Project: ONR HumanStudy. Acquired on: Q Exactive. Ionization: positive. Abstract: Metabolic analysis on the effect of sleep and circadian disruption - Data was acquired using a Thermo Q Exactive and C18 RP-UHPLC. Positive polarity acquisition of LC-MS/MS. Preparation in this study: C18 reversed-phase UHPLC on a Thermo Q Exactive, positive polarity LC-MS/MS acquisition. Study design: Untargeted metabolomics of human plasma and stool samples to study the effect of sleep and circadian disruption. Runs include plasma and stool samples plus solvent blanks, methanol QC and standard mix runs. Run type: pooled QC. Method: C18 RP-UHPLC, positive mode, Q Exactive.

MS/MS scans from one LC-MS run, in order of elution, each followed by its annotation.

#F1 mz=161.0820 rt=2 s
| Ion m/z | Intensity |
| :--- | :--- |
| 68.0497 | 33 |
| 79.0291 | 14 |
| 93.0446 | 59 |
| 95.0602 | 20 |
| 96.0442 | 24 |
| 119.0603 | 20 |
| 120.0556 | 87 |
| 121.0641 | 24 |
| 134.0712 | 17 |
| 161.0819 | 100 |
Composition C8H9N4+; not identified further. Confidence 1.00.
Assigned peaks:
- 68.0497 = C4H6N+
- 79.0291 = C4H3N2+
- 93.0446 = C5H5N2+
- 95.0602 = C5H7N2+
- 119.0603 = C7H7N2+
- 120.0556 = C6H6N3+
- 134.0712 = C7H8N3+
- 161.0819 = precursor

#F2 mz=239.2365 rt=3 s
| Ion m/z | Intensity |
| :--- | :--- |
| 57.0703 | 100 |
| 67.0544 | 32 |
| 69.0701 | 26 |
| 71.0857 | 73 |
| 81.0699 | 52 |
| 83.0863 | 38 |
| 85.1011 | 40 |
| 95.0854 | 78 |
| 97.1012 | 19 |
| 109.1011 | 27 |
Composition C16H31O+; not identified further. Class: Fatty Acyls. Confidence 1.00.
Assigned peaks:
- 57.0703 = C4H9+
- 67.0544 = C5H7+
- 69.0701 = C5H9+
- 71.0857 = C5H11+
- 81.0699 = C6H9+
- 83.0863 = C6H11+
- 85.1011 = C6H13+
- 95.0854 = C7H11+
- 97.1012 = C7H13+
- 109.1011 = C8H13+

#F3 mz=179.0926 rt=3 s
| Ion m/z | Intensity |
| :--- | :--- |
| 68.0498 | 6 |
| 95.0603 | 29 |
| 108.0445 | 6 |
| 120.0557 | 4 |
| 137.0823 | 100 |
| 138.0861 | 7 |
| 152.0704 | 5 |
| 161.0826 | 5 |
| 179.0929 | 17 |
Composition C8H11N4O+; not identified further. Confidence 1.00.
Assigned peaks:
- 68.0498 = C4H6N+
- 95.0603 = C5H7N2+
- 108.0445 = C6H6NO+
- 120.0557 = C6H6N3+
- 137.0823 = C6H9N4+
- 161.0826 = C8H9N4+
- 179.0929 = precursor

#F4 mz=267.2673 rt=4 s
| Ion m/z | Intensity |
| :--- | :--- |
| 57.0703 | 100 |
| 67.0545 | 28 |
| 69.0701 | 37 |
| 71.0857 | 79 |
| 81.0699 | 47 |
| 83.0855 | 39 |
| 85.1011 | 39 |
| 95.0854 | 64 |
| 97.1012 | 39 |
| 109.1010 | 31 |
Composition C18H35O+; not identified further. Class: Fatty Acyls. Confidence 1.00.
Assigned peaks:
- 57.0703 = C4H9+
- 67.0545 = C5H7+
- 69.0701 = C5H9+
- 71.0857 = C5H11+
- 81.0699 = C6H9+
- 83.0855 = C6H11+
- 85.1011 = C6H13+
- 95.0854 = C7H11+
- 97.1012 = C7H13+
- 109.1010 = C8H13+

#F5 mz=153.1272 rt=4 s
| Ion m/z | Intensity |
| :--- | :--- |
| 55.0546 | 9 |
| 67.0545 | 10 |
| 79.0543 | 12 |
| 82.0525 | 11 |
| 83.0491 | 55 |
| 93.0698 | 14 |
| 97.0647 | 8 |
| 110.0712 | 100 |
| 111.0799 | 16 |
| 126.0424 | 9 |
Composition C10H17O+; not identified further. Confidence 1.00.
Assigned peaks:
- 55.0546 = C4H7+
- 67.0545 = C5H7+
- 79.0543 = C6H7+
- 83.0491 = C5H7O+
- 93.0698 = C7H9+
- 97.0647 = C6H9O+
- 111.0799 = C7H11O+

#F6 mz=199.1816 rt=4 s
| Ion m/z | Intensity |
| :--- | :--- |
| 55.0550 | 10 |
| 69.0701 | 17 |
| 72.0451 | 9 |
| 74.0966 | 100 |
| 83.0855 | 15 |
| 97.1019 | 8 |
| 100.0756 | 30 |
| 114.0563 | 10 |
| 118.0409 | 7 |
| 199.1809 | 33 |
Ion C11H23N2O+, likely [M+H]+ of C11H22N2O; structure open. Confidence 0.93.
Chance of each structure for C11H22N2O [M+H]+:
- 0.20 3-cyclohexyl-1,1-diethylurea, CCN(CC)C(=O)NC1CCCCC1
- 0.80 other
Assigned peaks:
- 55.0550 = C4H7+
- 69.0701 = C5H9+
- 72.0451 = C3H6NO+
- 74.0966 = C4H12N+
- 83.0855 = C6H11+
- 97.1019 = C7H13+
- 100.0756 = C5H10NO+
- 199.1809 = precursor

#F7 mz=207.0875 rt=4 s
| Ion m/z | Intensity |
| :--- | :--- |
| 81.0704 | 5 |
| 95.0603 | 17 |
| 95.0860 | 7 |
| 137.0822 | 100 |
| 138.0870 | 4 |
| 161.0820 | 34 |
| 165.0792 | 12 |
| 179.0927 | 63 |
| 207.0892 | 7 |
Composition C9H11N4O2+; not identified further. Confidence 0.99.
Assigned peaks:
- 81.0704 = C6H9+
- 95.0603 = C5H7N2+
- 95.0860 = C7H11+
- 137.0822 = C6H9N4+
- 161.0820 = C8H9N4+
- 179.0927 = C8H11N4O+
- 207.0892 = precursor

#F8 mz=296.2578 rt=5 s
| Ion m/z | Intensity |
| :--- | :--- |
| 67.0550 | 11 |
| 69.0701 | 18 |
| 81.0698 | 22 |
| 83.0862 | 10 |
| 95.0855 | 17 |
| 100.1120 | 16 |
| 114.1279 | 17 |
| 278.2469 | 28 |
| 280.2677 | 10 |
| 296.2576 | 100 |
Composition C18H34NO2+; not identified further. Confidence 0.95.
Assigned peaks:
- 67.0550 = C5H7+
- 69.0701 = C5H9+
- 81.0698 = C6H9+
- 83.0862 = C6H11+
- 95.0855 = C7H11+
- 100.1120 = C6H14N+
- 114.1279 = C7H16N+
- 278.2469 = C18H32NO+
- 296.2576 = precursor

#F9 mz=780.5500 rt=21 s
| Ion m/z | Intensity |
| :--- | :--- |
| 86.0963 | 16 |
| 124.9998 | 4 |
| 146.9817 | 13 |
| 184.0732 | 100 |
Ion C44H79NO8P+, likely [M+H]+ of C44H78NO8P; structure open. Class: Glycerophospholipids. Confidence 0.99.
Assigned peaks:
- 86.0963 = C5H12N+
- 124.9998 = C2H6O4P+
- 184.0732 = C5H15NO4P+

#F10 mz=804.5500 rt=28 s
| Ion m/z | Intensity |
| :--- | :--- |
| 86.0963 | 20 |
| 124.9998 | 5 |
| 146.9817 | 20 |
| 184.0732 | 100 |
Lipid PC 38:7 (C46H78NO8P, [M+H]+); chains and positions are not fixed. Confidence 0.92.
Assigned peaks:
- 86.0963 = C5H12N+
- 124.9998 = C2H6O4P+
- 184.0732 = C5H15NO4P+

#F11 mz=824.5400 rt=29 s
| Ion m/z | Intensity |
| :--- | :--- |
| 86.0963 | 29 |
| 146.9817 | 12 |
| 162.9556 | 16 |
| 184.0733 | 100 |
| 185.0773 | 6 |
Unknown.

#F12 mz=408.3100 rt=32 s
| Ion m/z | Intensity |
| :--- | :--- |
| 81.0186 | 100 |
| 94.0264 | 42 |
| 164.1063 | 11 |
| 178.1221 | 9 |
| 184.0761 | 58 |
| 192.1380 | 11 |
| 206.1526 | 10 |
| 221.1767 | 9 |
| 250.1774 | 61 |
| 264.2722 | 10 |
No annotation.

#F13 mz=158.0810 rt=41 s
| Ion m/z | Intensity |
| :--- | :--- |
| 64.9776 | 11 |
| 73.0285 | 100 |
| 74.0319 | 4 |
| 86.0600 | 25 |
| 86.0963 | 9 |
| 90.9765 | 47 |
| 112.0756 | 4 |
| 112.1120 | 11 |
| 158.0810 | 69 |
Composition C7H12NO3+; not identified further. Confidence 0.97.
Assigned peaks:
- 73.0285 = C3H5O2+
- 86.0600 = C4H8NO+
- 86.0963 = C5H12N+
- 112.0756 = C6H10NO+
- 158.0810 = precursor

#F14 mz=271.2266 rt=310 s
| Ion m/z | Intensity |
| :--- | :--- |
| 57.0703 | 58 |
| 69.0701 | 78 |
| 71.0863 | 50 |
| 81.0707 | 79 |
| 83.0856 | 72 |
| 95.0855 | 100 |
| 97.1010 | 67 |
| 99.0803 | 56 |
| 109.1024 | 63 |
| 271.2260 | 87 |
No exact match. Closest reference: FA 18:2;O ([M+H]+ 297.2424), shifted by -26.0157 (-C2H2). Formula C16H30O3, [M+H]+. Suggests C2H2 fewer. The scaffold is a hypothesis.
Assigned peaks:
- 57.0703 = C4H9+
- 69.0701 = C5H9+
- 71.0863 = C5H11+
- 81.0707 = C6H9+
- 83.0856 = C6H11+
- 95.0855 = C7H11+
- 97.1010 = C7H13+
- 99.0803 = C6H11O+
- 109.1024 = C8H13+
- 271.2260 = precursor

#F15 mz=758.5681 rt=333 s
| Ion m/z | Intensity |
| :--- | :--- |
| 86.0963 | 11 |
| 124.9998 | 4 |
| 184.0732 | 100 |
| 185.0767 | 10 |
[M+H]+ of PC 34:2, C42H80NO8P (rule-based lipid annotation).
Assigned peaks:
- 86.0963 = C5H12N+
- 124.9998 = C2H6O4P+
- 184.0732 = C5H15NO4P+

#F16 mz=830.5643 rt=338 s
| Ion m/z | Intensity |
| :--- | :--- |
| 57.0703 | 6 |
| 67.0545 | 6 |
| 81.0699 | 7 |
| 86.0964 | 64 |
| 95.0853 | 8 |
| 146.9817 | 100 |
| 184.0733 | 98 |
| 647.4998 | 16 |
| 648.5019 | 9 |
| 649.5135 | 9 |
Composition C46H82NNaO8P+; not identified further. Class: Glycerophospholipids. Confidence 0.92.
Assigned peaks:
- 57.0703 = C4H9+
- 67.0545 = C5H7+
- 81.0699 = C6H9+
- 86.0964 = C5H12N+
- 95.0853 = C7H11+
- 146.9817 = C2H5NaO4P+

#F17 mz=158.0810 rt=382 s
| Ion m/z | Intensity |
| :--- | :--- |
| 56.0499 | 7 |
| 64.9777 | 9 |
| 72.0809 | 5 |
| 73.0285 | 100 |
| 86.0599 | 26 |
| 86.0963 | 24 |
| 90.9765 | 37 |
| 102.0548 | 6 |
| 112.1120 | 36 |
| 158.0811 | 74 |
Composition C7H12NO3+; not identified further. Confidence 0.97.
Assigned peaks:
- 56.0499 = C3H6N+
- 72.0809 = C4H10N+
- 73.0285 = C3H5O2+
- 86.0599 = C4H8NO+
- 86.0963 = C5H12N+
- 102.0548 = C4H8NO2+
- 158.0811 = precursor
